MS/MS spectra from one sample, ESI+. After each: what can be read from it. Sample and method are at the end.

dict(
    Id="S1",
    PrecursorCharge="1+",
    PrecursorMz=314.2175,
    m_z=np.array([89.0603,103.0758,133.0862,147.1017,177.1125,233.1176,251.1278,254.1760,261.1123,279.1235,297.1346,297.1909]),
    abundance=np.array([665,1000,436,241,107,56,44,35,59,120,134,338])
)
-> C13H32NO7+; most likely C13H28O7 as [M+NH4]+. No structure assigned. (p = 0.99). Eluted at 3.7 min.
Ranked candidates for C13H28O7 [M+NH4]+: hexaethylene glycol monomethyl ether, COCCOCCOCCOCCOCCOCCO, p=44% | not listed, p=56%
Peak formulas, by exact mass: 89.0603 C4H9O2+ | 103.0758 C5H11O2+ | 147.1017 C7H15O3+ | 297.1909 C13H29O7+ (NH3 lost)

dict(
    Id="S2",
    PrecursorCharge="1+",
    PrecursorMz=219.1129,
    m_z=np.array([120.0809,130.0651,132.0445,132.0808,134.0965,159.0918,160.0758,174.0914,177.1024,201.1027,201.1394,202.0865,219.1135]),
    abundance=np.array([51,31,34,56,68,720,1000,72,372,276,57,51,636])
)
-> Composition C12H15N2O2+; not identified further. (p = 1.00). Eluted at 3.8 min.
Peak formulas, by exact mass: 120.0809 C8H10N+ (C4H5NO2 lost) | 132.0808 C9H10N+ (C3H5NO2 lost) | 134.0965 C9H12N+ (C3H3NO2 lost) | 159.0918 C10H11N2+ (C2H4O2 lost) | 160.0758 C10H10NO+ (C2H5NO lost) | 174.0914 C11H12NO+ (CH3NO lost) | 177.1024 C10H13N2O+ (C2H2O lost) | 201.1027 C12H13N2O+ (H2O lost) | 202.0865 C12H12NO2+ (NH3 lost) | 219.1135 C12H15N2O2+ precursor

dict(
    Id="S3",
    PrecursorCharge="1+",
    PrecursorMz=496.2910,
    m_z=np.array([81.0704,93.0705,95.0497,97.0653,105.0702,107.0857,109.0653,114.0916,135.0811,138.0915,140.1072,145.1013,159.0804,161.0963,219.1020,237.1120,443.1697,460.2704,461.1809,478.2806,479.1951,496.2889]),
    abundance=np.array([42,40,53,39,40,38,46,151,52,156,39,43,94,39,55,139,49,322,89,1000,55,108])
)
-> Composition C26H42NO8+; not identified further. (p = 1.00). Eluted at 4.4 min.
Peak formulas, by exact mass: 81.0704 C6H9+ | 95.0497 C6H7O+ | 109.0653 C7H9O+ | 114.0916 C6H12NO+ | 135.0811 C9H11O+ | 138.0915 C8H12NO+ | 159.0804 C11H11O+ | 219.1020 C13H15O3+ | 237.1120 C13H17O4+ | 460.2704 C26H38NO6+ (2 H2O lost) | 478.2806 C26H40NO7+ (H2O lost) | 496.2889 C26H42NO8+ precursor

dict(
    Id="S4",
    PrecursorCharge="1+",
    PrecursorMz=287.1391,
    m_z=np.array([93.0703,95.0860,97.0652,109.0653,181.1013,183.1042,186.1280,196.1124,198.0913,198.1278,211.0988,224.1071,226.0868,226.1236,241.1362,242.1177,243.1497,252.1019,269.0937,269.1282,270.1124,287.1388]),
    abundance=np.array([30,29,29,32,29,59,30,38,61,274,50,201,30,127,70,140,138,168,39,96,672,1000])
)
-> Composition C16H19N2O3+; not identified further. (p = 1.00). Eluted at 4.2 min.
Peak formulas, by exact mass: 93.0703 C7H9+ | 95.0860 C7H11+ | 97.0652 C6H9O+ | 109.0653 C7H9O+ | 181.1013 C14H13+ | 186.1280 C13H16N+ | 196.1124 C14H14N+ (C2H5NO3 lost) | 198.0913 C13H12NO+ (C3H7NO2 lost) | 198.1278 C14H16N+ (C2H3NO3 lost) | 224.1071 C15H14NO+ (CH5NO2 lost) | 226.0868 C14H12NO2+ (C2H7NO lost) | 226.1236 C15H16NO+ (CH3NO2 lost) | 242.1177 C15H16NO2+ (CH3NO lost) | 243.1497 C15H19N2O+ (CO2 lost) | 252.1019 C16H14NO2+ (H2O + NH3 lost) | 270.1124 C16H16NO3+ (NH3 lost) | 287.1388 C16H19N2O3+ precursor

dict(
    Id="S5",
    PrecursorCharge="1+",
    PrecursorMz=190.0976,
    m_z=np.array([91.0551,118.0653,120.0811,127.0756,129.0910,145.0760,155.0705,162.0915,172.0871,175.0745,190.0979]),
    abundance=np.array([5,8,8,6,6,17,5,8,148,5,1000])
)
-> Composition C10H12N3O+; not identified further. (p = 0.95). Eluted at 3.6 min.
Peak formulas, by exact mass: 118.0653 C8H8N+ (C2H4N2O lost) | 120.0811 C8H10N+ (C2H2N2O lost) | 145.0760 C9H9N2+ (CH3NO lost) | 172.0871 C10H10N3+ (H2O lost) | 190.0979 C10H12N3O+ precursor

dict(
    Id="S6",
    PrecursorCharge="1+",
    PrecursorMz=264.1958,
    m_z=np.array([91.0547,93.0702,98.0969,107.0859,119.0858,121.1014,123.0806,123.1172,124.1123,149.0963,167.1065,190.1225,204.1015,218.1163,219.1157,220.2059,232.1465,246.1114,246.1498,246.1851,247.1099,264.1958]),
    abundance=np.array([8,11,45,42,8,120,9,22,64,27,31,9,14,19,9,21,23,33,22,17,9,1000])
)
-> Composition C16H26NO2+; not identified further. (p = 1.00). Eluted at 4.0 min.
Peak formulas, by exact mass: 91.0547 C7H7+ | 93.0702 C7H9+ | 98.0969 C6H12N+ | 107.0859 C8H11+ | 119.0858 C9H11+ | 123.1172 C9H15+ | 124.1123 C8H14N+ | 149.0963 C10H13O+ | 167.1065 C10H15O2+ (C6H11N lost) | 190.1225 C12H16NO+ (C4H10O lost) | 220.2059 C15H26N+ (CO2 lost) | 232.1465 C15H20O2+• | 246.1851 C16H24NO+ (H2O lost) | 264.1958 C16H26NO2+ precursor

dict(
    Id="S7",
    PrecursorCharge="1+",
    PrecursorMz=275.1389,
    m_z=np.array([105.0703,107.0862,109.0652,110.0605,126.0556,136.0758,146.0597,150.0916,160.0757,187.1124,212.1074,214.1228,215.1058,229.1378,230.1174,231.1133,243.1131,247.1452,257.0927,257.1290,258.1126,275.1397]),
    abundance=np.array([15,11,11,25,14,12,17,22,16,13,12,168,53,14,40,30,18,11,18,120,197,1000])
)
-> Composition C15H19N2O3+; not identified further. (p = 0.99). Eluted at 3.9 min.
Peak formulas, by exact mass: 105.0703 C8H9+ | 107.0862 C8H11+ | 109.0652 C7H9O+ | 110.0605 C6H8NO+ | 126.0556 C6H8NO2+ | 136.0758 C8H10NO+ | 146.0597 C9H8NO+ | 150.0916 C9H12NO+ | 160.0757 C10H10NO+ | 187.1124 C13H15O+ (C2H4N2O2 lost) | 212.1074 C14H14NO+ (CH5NO2 lost) | 214.1228 C14H16NO+ (CH3NO2 lost) | 230.1174 C14H16NO2+ (CH3NO lost) | 231.1133 C13H15N2O2+ (C2H4O lost) | 243.1131 C14H15N2O2+ (CH4O lost) | 247.1452 C14H19N2O2+ (CO lost) | 257.1290 C15H17N2O2+ (H2O lost) | 258.1126 C15H16NO3+ (NH3 lost) | 275.1397 C15H19N2O3+ precursor

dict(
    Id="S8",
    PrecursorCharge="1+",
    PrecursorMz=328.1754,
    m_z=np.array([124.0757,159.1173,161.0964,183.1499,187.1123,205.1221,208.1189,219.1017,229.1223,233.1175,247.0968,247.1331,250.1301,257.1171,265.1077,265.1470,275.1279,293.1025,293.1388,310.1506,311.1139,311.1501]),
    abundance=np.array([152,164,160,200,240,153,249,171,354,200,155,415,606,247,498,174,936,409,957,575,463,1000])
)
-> Composition C16H26NO6+; not identified further. (p = 1.00). Eluted at 3.4 min.
Peak formulas, by exact mass: 161.0964 C11H13O+ | 187.1123 C13H15O+ | 205.1221 C13H17O2+ | 208.1189 C8H18NO5+ | 219.1017 C13H15O3+ | 229.1223 C15H17O2+ (CH9NO4 lost) | 233.1175 C14H17O3+ (C2H9NO3 lost) | 247.0968 C14H15O4+ (C2H11NO2 lost) | 247.1331 C15H19O3+ (CH7NO3 lost) | 250.1301 C10H20NO6+ (C6H6 lost) | 257.1171 C16H17O3+ (H9NO3 lost) | 265.1077 C14H17O5+ (C2H9NO lost) | 275.1279 C16H19O4+ (2 H2O + NH3 lost) | 293.1388 C16H21O5+ (H2O + NH3 lost) | 311.1501 C16H23O6+ (NH3 lost)

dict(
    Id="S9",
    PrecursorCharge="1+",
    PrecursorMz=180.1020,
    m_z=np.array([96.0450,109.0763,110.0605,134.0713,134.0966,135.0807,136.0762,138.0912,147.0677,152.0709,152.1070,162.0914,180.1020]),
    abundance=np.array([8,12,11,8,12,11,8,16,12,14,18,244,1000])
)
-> C10H14NO2+; most likely C10H13NO2 as [M+H]+. No structure assigned. (p = 0.77). Eluted at 3.4 min.
Peak formulas, by exact mass: 110.0605 C6H8NO+ (C4H6O lost) | 134.0966 C9H12N+ (CH2O2 lost) | 135.0807 C9H11O+ (CH3NO lost) | 138.0912 C8H12NO+ (C2H2O lost) | 152.0709 C8H10NO2+ (C2H4 lost) | 152.1070 C9H14NO+ (CO lost) | 162.0914 C10H12NO+ (H2O lost) | 180.1020 C10H14NO2+ precursor

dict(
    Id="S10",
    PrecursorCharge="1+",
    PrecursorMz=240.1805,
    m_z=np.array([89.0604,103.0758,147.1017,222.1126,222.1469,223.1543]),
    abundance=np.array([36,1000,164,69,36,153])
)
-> Best structure, with high confidence: Tetraglyme, COCCOCCOCCOCCOC (C10H22O5, [M+NH4]+). Likely class: Organooxygen compounds. (p = 0.93). Eluted at 3.8 min.
Ranked candidates for C10H22O5 [M+NH4]+: Tetraglyme, COCCOCCOCCOCCOC, p=93% | not listed, p=7%
Peak formulas, by exact mass: 103.0758 C5H11O2+ | 147.1017 C7H15O3+ (C3H11NO2 lost) | 223.1543 C10H23O5+ (NH3 lost)

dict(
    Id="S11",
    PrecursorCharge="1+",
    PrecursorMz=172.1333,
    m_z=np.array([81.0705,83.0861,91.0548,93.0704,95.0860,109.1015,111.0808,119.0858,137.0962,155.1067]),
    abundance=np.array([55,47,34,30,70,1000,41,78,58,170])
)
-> C9H18NO2+; most likely C9H14O2 as [M+NH4]+. No structure assigned. (p = 0.83). Eluted at 4.2 min.
Peak formulas, by exact mass: 81.0705 C6H9+ (C3H9NO2 lost) | 83.0861 C6H11+ (C3H7NO2 lost) | 95.0860 C7H11+ (C2H7NO2 lost) | 109.1015 C8H13+ (CH5NO2 lost) | 111.0808 C7H11O+ (C2H7NO lost) | 119.0858 C9H11+ (2 H2O + NH3 lost) | 137.0962 C9H13O+ (H2O + NH3 lost) | 155.1067 C9H15O2+ (NH3 lost)

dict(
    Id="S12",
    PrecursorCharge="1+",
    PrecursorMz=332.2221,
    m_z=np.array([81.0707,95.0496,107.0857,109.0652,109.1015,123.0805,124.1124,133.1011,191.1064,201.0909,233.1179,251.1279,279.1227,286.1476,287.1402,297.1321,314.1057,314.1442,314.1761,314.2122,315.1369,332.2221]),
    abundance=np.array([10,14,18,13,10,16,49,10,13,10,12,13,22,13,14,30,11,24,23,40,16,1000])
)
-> Composition C20H30NO3+; not identified further. (p = 0.98). Eluted at 4.2 min.
Peak formulas, by exact mass: 81.0707 C6H9+ | 95.0496 C6H7O+ | 107.0857 C8H11+ | 109.0652 C7H9O+ | 109.1015 C8H13+ | 124.1124 C8H14N+ | 191.1064 C12H15O2+ | 201.0909 C13H13O2+ | 233.1179 C14H17O3+ (C6H13N lost) | 314.2122 C20H28NO2+ (H2O lost) | 332.2221 C20H30NO3+ precursor

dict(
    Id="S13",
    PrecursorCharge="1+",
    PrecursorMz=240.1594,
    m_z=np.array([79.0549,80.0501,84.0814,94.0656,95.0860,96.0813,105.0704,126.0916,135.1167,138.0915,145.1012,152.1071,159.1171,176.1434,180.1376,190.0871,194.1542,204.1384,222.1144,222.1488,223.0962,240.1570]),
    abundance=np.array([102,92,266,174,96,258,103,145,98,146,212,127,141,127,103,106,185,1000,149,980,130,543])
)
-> Composition C13H22NO3+; not identified further. (p = 1.00). Eluted at 4.3 min.
Peak formulas, by exact mass: 79.0549 C6H7+ | 80.0501 C5H6N+ | 84.0814 C5H10N+ | 94.0656 C6H8N+ | 95.0860 C7H11+ | 96.0813 C6H10N+ | 105.0704 C8H9+ | 126.0916 C7H12NO+ | 135.1167 C10H15+ | 138.0915 C8H12NO+ | 152.1071 C9H14NO+ (C4H8O2 lost) | 176.1434 C12H18N+ (CH2O2 + H2O lost) | 194.1542 C12H20NO+ (CH2O2 lost) | 204.1384 C13H18NO+ (2 H2O lost) | 222.1488 C13H20NO2+ (H2O lost)

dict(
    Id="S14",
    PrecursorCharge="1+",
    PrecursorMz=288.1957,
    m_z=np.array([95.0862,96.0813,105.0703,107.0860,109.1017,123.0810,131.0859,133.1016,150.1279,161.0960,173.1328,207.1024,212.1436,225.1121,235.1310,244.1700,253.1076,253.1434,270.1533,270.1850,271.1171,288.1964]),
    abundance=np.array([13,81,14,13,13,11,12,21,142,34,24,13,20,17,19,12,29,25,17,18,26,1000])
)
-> Composition C18H26NO2+; not identified further. (p = 0.98). Eluted at 4.4 min.
Peak formulas, by exact mass: 95.0862 C7H11+ | 96.0813 C6H10N+ | 105.0703 C8H9+ | 107.0860 C8H11+ | 109.1017 C8H13+ | 131.0859 C10H11+ | 150.1279 C10H16N+ | 161.0960 C11H13O+ | 173.1328 C13H17+ | 212.1436 C15H18N+ (C3H8O2 lost) | 244.1700 C16H22NO+ (C2H4O lost) | 288.1964 C18H26NO2+ precursor

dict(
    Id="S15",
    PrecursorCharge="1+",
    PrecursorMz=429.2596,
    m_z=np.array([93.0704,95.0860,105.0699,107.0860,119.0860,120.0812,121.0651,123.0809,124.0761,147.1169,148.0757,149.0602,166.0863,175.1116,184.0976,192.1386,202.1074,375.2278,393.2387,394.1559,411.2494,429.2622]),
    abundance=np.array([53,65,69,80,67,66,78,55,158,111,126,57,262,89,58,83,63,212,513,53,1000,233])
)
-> C21H37N2O7+; most likely C21H36N2O7 as [M+H]+. No structure assigned. (p = 0.97). Eluted at 4.1 min.
Peak formulas, by exact mass: 93.0704 C7H9+ | 95.0860 C7H11+ | 105.0699 C8H9+ | 107.0860 C8H11+ | 119.0860 C9H11+ | 120.0812 C8H10N+ | 121.0651 C8H9O+ | 124.0761 C7H10NO+ | 147.1169 C11H15+ | 148.0757 C9H10NO+ | 149.0602 C9H9O2+ | 166.0863 C9H12NO2+ | 175.1116 C12H15O+ | 184.0976 C9H14NO3+ | 192.1386 C12H18NO+ | 202.1074 C9H16NO4+ | 375.2278 C21H31N2O4+ (3 H2O lost) | 393.2387 C21H33N2O5+ (2 H2O lost) | 411.2494 C21H35N2O6+ (H2O lost) | 429.2622 C21H37N2O7+ precursor

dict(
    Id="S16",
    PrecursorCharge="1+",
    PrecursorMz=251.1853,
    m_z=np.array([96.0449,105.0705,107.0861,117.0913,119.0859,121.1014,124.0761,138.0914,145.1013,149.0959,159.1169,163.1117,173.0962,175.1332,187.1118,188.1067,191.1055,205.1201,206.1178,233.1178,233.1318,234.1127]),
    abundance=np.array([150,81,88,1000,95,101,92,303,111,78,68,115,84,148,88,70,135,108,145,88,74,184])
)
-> C12H27O5+; most likely C12H26O5 as [M+H]+. No structure assigned. Likely class: Organooxygen compounds. (p = 0.94). Eluted at 4.5 min.
Peak formulas, by exact mass: 105.0705 C8H9+ | 107.0861 C8H11+ | 117.0913 C6H13O2+ | 119.0859 C9H11+ | 149.0959 C10H13O+ | 163.1117 C11H15O+ (CH12O4 lost) | 175.1332 C9H19O3+ (C3H8O2 lost)

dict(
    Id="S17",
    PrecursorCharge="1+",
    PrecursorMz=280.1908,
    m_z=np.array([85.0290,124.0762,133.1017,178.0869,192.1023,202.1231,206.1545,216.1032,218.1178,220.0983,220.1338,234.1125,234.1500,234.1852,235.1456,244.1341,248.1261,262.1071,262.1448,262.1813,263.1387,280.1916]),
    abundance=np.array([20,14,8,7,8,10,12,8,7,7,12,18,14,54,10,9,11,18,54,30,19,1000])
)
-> Composition C16H26NO3+; not identified further. (p = 0.92). Eluted at 3.7 min.
Peak formulas, by exact mass: 85.0290 C4H5O2+ | 124.0762 C7H10NO+ | 178.0869 C10H12NO2+ | 192.1023 C11H14NO2+ (C5H12O lost) | 202.1231 C13H16NO+ (C3H10O2 lost) | 206.1545 C13H20NO+ (C3H6O2 lost) | 218.1178 C13H16NO2+ (C3H10O lost) | 220.1338 C13H18NO2+ (C3H8O lost) | 234.1500 C14H20NO2+ (C2H6O lost) | 234.1852 C15H24NO+ (CH2O2 lost) | 262.1813 C16H24NO2+ (H2O lost) | 280.1916 C16H26NO3+ precursor

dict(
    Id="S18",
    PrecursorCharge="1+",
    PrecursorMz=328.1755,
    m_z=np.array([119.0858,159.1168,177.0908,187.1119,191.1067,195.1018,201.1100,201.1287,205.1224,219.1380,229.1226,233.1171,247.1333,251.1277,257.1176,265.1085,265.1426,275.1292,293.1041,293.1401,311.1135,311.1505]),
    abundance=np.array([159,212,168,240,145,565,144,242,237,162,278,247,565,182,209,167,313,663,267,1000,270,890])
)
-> C16H26NO6+; most likely C16H22O6 as [M+NH4]+. No structure assigned. (p = 0.97). Eluted at 4.4 min.
Peak formulas, by exact mass: 119.0858 C9H11+ | 177.0908 C11H13O2+ | 187.1119 C13H15O+ | 191.1067 C12H15O2+ | 195.1018 C11H15O3+ | 201.1287 C14H17O+ | 205.1224 C13H17O2+ | 219.1380 C14H19O2+ | 229.1226 C15H17O2+ (CH9NO4 lost) | 233.1171 C14H17O3+ (C2H9NO3 lost) | 247.1333 C15H19O3+ (CH7NO3 lost) | 251.1277 C14H19O4+ (C2H7NO2 lost) | 257.1176 C16H17O3+ (H9NO3 lost) | 265.1085 C14H17O5+ (C2H9NO lost) | 275.1292 C16H19O4+ (2 H2O + NH3 lost) | 293.1401 C16H21O5+ (H2O + NH3 lost) | 311.1505 C16H23O6+ (NH3 lost)

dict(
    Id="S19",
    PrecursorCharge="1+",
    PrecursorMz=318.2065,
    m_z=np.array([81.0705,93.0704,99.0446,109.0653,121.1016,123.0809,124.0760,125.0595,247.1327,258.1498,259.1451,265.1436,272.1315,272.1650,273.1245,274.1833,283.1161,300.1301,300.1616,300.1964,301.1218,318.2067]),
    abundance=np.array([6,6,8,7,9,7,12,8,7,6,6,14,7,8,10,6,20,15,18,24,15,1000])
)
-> Composition C19H28NO3+; not identified further. (p = 0.98). Eluted at 3.5 min.
Peak formulas, by exact mass: 81.0705 C6H9+ | 93.0704 C7H9+ | 99.0446 C5H7O2+ | 109.0653 C7H9O+ | 124.0760 C7H10NO+ | 125.0595 C7H9O2+ | 247.1327 C15H19O3+ (C4H9N lost) | 258.1498 C16H20NO2+ (C3H8O lost) | 272.1650 C17H22NO2+ (C2H6O lost) | 300.1964 C19H26NO2+ (H2O lost) | 318.2067 C19H28NO3+ precursor

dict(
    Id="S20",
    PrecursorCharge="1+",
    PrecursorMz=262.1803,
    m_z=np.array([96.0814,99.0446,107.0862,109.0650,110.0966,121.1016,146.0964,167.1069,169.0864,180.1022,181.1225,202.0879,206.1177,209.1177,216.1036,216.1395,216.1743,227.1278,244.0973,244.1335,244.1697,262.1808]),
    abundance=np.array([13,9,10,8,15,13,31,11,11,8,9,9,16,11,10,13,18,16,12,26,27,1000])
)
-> Composition C16H24NO2+; not identified further. (p = 0.98). Eluted at 4.2 min.
Peak formulas, by exact mass: 96.0814 C6H10N+ | 99.0446 C5H7O2+ | 107.0862 C8H11+ | 109.0650 C7H9O+ | 110.0966 C7H12N+ | 146.0964 C10H12N+ | 167.1069 C10H15O2+ (C6H9N lost) | 180.1022 C10H14NO2+ (C6H10 lost) | 181.1225 C11H17O2+ (C5H7N lost) | 206.1177 C12H16NO2+ (C4H8 lost) | 216.1395 C14H18NO+ (C2H6O lost) | 244.1697 C16H22NO+ (H2O lost) | 262.1808 C16H24NO2+ precursor

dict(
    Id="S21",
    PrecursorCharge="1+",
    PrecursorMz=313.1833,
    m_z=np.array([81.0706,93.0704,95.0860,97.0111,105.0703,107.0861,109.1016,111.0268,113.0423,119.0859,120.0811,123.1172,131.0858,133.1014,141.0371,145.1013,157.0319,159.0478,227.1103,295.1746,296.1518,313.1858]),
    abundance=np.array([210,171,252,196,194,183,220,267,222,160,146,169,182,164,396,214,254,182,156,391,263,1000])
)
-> Formula only (level 4): ion C17H29O3S+; adduct uncertain. Eluted at 4.5 min.
Peak formulas, by exact mass: 81.0706 C6H9+ | 93.0704 C7H9+ | 95.0860 C7H11+ | 97.0111 C5H5S+ | 105.0703 C8H9+ | 107.0861 C8H11+ | 109.1016 C8H13+ | 111.0268 C6H7S+ | 113.0423 C6H9S+ | 119.0859 C9H11+ | 123.1172 C9H15+ | 131.0858 C10H11+ | 141.0371 C7H9OS+ | 157.0319 C7H9O2S+ | 159.0478 C7H11O2S+ | 227.1103 C12H19O2S+ (C5H10O lost) | 295.1746 C17H27O2S+ (H2O lost) | 313.1858 C17H29O3S+ precursor

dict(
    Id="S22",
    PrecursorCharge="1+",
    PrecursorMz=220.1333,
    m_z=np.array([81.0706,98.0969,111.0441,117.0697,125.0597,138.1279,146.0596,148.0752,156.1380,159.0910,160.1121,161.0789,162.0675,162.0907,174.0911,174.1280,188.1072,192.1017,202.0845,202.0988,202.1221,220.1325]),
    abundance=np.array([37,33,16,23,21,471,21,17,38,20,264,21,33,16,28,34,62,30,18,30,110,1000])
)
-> Ion formula probably C13H18NO2+. (p = 0.81). Eluted at 3.7 min.
Peak formulas, by exact mass: 81.0706 C6H9+ | 98.0969 C6H12N+ | 117.0697 C9H9+ | 125.0597 C7H9O2+ (C6H9N lost) | 138.1279 C9H16N+ (C4H2O2 lost) | 146.0596 C9H8NO+ (C4H10O lost) | 160.1121 C11H14N+ (C2H4O2 lost) | 174.0911 C11H12NO+ (C2H6O lost) | 174.1280 C12H16N+ (CH2O2 lost) | 188.1072 C12H14NO+ (CH4O lost) | 192.1017 C11H14NO2+ (C2H4 lost) | 220.1325 C13H18NO2+ precursor

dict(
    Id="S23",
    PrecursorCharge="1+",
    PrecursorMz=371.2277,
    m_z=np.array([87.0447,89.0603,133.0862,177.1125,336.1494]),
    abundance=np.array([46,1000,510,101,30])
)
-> Composition C16H35O9+; not identified further. Likely class: Organooxygen compounds. (p = 0.99). Eluted at 3.6 min.
Peak formulas, by exact mass: 87.0447 C4H7O2+ | 89.0603 C4H9O2+ | 177.1125 C8H17O4+

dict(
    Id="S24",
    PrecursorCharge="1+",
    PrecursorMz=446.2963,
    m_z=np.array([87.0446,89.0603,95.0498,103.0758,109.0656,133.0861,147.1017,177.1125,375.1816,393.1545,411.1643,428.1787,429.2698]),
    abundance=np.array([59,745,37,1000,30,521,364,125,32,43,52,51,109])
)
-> C19H44NO10+; most likely C19H40O10 as [M+NH4]+. No structure assigned. Likely class: Organooxygen compounds. (p = 0.95). Eluted at 4.5 min.
Ranked candidates for C19H40O10 [M+NH4]+: nonaethylene glycol monomethyl ether, COCCOCCOCCOCCOCCOCCOCCOCCOCCO, p=50% | not listed, p=50%
Peak formulas, by exact mass: 87.0446 C4H7O2+ | 89.0603 C4H9O2+ | 103.0758 C5H11O2+ | 147.1017 C7H15O3+ | 177.1125 C8H17O4+ | 429.2698 C19H41O10+ (NH3 lost)

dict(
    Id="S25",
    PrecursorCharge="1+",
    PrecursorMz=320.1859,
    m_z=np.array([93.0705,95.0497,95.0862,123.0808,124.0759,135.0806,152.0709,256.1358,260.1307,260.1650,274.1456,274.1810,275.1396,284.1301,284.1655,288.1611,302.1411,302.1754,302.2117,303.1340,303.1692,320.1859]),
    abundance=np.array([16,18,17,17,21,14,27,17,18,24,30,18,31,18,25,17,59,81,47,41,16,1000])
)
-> Composition C18H26NO4+; not identified further. (p = 0.93). Eluted at 3.9 min.
Peak formulas, by exact mass: 93.0705 C7H9+ | 95.0497 C6H7O+ | 95.0862 C7H11+ | 124.0759 C7H10NO+ | 135.0806 C9H11O+ | 152.0709 C8H10NO2+ | 260.1650 C16H22NO2+ (C2H4O2 lost) | 274.1456 C16H20NO3+ (C2H6O lost) | 274.1810 C17H24NO2+ (CH2O2 lost) | 284.1655 C18H22NO2+ (2 H2O lost) | 288.1611 C17H22NO3+ (CH4O lost) | 302.1754 C18H24NO3+ (H2O lost) | 320.1859 C18H26NO4+ precursor

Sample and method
Source given for the study: environmental samples
Instrument: Q Exactive
Setting: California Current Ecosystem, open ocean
Extract: solid-phase extraction, PPL cartridge
Material: seawater dissolved organic matter
Study: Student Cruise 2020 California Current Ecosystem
Tags: DOM, Ocean, CCE
MassIVE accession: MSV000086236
